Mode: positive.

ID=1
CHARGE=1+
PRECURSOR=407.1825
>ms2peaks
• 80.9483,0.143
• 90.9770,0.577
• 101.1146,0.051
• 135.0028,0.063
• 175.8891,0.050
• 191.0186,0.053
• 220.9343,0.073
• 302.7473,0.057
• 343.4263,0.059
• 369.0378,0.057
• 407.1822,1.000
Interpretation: Not annotated. Retention time: 323 s.

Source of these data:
Sample origin: Homo sapiens
MS platform: Q Exactive
Run details: material: blood plasma
Data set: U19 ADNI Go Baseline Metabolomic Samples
